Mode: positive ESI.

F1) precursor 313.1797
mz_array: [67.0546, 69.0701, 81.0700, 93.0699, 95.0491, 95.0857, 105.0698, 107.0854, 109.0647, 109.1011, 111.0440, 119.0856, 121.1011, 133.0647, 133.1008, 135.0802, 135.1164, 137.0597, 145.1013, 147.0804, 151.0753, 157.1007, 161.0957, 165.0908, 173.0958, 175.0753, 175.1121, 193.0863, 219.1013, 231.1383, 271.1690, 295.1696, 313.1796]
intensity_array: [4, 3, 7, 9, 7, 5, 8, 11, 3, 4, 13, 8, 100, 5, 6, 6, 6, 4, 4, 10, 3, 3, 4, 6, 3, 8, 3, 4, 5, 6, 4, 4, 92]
assignment: [null, null, "C6H9+", "C7H9+", "C6H7O+", "C7H11+", "C8H9+", "C8H11+", null, null, "C6H7O2+", "C9H11+", "C9H13+", "C9H9O+", "C10H13+", "C9H11O+", "C10H15+", "C8H9O2+", null, "C10H11O+", null, null, "C11H13O+", "C10H13O2+", null, "C11H11O2+", null, null, "C13H15O3+ loss of C7H10", "C15H19O2+ loss of C5H6O", null, "C20H23O2+ loss of H2O", "precursor"]
-> The ion is C20H25O3+. Retention 5.9 min.

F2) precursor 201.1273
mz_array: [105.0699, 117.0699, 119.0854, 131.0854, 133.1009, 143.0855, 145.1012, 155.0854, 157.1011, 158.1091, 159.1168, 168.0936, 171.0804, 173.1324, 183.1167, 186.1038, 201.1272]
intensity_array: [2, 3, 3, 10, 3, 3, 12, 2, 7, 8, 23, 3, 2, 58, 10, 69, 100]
assignment: [null, null, "C9H11+ loss of C5H6O", "C10H11+ loss of C4H6O", null, "C11H11+ loss of C3H6O", "C11H13+ loss of C3H4O", null, "C12H13+ loss of C2H4O", "C12H14+•", "C12H15+ loss of C2H2O", null, null, "C13H17+ loss of CO", "C14H15+ loss of H2O", "C13H14O+•", "precursor"]
-> The ion is C14H17O+. Retention 5.9 min.

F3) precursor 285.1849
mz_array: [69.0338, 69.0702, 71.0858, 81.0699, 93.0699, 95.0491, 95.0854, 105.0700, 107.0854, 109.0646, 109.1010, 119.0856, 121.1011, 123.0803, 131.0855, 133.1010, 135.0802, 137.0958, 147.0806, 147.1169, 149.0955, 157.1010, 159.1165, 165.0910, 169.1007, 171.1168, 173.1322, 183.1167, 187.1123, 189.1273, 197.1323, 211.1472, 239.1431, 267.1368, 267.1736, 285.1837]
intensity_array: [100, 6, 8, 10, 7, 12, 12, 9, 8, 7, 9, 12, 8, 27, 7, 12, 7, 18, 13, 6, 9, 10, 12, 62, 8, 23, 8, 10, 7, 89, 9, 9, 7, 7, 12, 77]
assignment: ["C4H5O+", "C5H9+", "C5H11+", "C6H9+", "C7H9+", "C6H7O+", "C7H11+", "C8H9+", "C8H11+", "C7H9O+", "C8H13+", "C9H11+", "C9H13+", "C8H11O+", "C10H11+", "C10H13+", "C9H11O+", "C9H13O+", "C10H11O+", "C11H15+", "C10H13O+", "C12H13+", "C12H15+", "C10H13O2+", "C13H13+", "C13H15+", "C13H17+", "C14H15+", "C13H15O+ loss of C6H10O", "C13H17O+ loss of C6H8O", "C15H17+ loss of C4H8O2", "C16H19+ loss of C3H6O2", "C17H19O+ loss of C2H6O", null, "C19H23O+ loss of H2O", "precursor"]
-> The ion is C19H25O2+. Retention 5.9 min.

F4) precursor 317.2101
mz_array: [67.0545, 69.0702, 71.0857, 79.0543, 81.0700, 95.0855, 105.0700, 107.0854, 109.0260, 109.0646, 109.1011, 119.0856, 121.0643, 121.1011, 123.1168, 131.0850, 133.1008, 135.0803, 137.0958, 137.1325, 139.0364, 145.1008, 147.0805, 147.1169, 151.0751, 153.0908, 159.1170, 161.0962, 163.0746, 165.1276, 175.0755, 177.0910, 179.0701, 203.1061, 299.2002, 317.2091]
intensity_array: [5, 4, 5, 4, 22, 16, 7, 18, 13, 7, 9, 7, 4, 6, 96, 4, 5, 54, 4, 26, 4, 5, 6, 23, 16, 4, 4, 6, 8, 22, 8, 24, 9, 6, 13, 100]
assignment: ["C5H7+", "C5H9+", "C5H11+", null, "C6H9+", "C7H11+", "C8H9+", "C8H11+", null, "C7H9O+", "C8H13+", "C9H11+", null, "C9H13+", "C9H15+", null, "C10H13+", "C9H11O+", null, "C10H17+", null, "C11H13+", "C10H11O+", "C11H15+", "C9H11O2+", "C9H13O2+", null, "C11H13O+", "C10H11O2+", "C11H17O+", "C11H11O2+", "C11H13O2+", "C10H11O3+", "C13H15O2+", "C20H27O2+ loss of H2O", "precursor"]
-> The ion is C20H29O3+. Retention 5.9 min.

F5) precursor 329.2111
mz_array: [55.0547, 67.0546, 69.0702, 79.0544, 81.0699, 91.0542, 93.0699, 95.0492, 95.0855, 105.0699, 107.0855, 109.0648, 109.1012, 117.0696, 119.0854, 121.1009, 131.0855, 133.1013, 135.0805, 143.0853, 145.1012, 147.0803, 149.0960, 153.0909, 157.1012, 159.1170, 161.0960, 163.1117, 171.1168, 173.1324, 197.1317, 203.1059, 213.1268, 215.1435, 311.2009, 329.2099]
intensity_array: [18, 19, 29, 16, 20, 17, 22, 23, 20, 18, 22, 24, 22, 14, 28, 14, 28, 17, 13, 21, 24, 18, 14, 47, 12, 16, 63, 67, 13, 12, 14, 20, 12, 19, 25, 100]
assignment: ["C4H7+", "C5H7+", "C5H9+", "C6H7+", "C6H9+", "C7H7+", "C7H9+", "C6H7O+", "C7H11+", "C8H9+", "C8H11+", "C7H9O+", "C8H13+", "C9H9+", "C9H11+", "C9H13+", "C10H11+", "C10H13+", "C9H11O+", "C11H11+", "C11H13+", "C10H11O+", "C10H13O+", "C9H13O2+", "C12H13+", "C12H15+", "C11H13O+", "C11H15O+", "C13H15+", "C13H17+", "C15H17+", "C13H15O2+", "C15H17O+", "C15H19O+", "C21H27O2+ loss of H2O", "precursor"]
-> The ion is C21H29O3+. Retention 6.0 min.

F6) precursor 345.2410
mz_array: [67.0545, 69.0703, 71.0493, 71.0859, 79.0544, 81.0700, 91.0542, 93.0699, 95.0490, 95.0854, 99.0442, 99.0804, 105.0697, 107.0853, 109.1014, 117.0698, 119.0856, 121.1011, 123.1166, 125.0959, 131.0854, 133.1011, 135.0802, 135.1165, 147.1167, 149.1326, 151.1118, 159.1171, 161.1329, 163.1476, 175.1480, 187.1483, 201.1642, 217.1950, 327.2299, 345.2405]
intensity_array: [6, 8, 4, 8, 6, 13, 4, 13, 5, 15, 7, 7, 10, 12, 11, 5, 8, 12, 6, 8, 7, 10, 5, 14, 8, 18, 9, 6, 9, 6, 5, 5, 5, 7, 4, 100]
assignment: ["C5H7+", "C5H9+", "C4H7O+", "C5H11+", "C6H7+", "C6H9+", "C7H7+", "C7H9+", "C6H7O+", "C7H11+", "C5H7O2+", "C6H11O+", "C8H9+", "C8H11+", "C8H13+", "C9H9+", "C9H11+", "C9H13+", "C9H15+", "C8H13O+", "C10H11+", "C10H13+", "C9H11O+", "C10H15+", "C11H15+", "C11H17+", "C10H15O+", "C12H15+", "C12H17+", "C12H19+", "C13H19+", "C14H19+", "C15H21+", "C16H25+", null, "precursor"]
-> The ion is C22H33O3+. Retention 6.0 min.

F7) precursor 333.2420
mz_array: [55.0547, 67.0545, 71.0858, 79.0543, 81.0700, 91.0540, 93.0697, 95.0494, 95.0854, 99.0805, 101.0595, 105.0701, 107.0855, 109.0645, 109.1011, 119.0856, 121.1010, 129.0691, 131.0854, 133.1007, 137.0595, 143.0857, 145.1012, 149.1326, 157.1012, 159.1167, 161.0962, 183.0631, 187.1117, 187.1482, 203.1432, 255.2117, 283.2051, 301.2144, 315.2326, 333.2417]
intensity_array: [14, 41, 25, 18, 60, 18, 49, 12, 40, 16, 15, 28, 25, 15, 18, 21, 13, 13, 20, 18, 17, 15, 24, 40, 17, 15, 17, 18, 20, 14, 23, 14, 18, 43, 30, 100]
assignment: ["C4H7+", "C5H7+", "C5H11+", "C6H7+", "C6H9+", "C7H7+", "C7H9+", "C6H7O+", "C7H11+", "C6H11O+", "C5H9O2+", "C8H9+", "C8H11+", "C7H9O+", "C8H13+", "C9H11+", "C9H13+", "C10H9+", "C10H11+", "C10H13+", "C8H9O2+", "C11H11+", "C11H13+", "C11H17+", "C12H13+", "C12H15+", "C11H13O+", null, "C13H15O+", "C14H19+", "C14H19O+", null, "C20H27O+ loss of CH6O2", null, null, "precursor"]
-> The ion is C21H33O3+. Retention 6.1 min.

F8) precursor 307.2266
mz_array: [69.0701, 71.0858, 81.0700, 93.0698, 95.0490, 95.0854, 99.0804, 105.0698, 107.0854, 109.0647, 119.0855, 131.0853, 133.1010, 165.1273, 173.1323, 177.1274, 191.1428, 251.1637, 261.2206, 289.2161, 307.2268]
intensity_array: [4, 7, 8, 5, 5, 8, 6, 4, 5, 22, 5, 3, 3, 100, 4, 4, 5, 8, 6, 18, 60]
assignment: ["C5H9+", "C5H11+", "C6H9+", "C7H9+", "C6H7O+", "C7H11+", "C6H11O+", "C8H9+", "C8H11+", "C7H9O+", "C9H11+", null, null, "C11H17O+", null, null, "C13H19O+", "C15H23O3+ loss of C4H8", "C18H29O+ loss of CH2O2", "C19H29O2+ loss of H2O", "precursor"]
-> The ion is C19H31O3+. Retention 6.1 min.

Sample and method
Source given for the study: environmental samples
MS platform: Q Exactive
Preparation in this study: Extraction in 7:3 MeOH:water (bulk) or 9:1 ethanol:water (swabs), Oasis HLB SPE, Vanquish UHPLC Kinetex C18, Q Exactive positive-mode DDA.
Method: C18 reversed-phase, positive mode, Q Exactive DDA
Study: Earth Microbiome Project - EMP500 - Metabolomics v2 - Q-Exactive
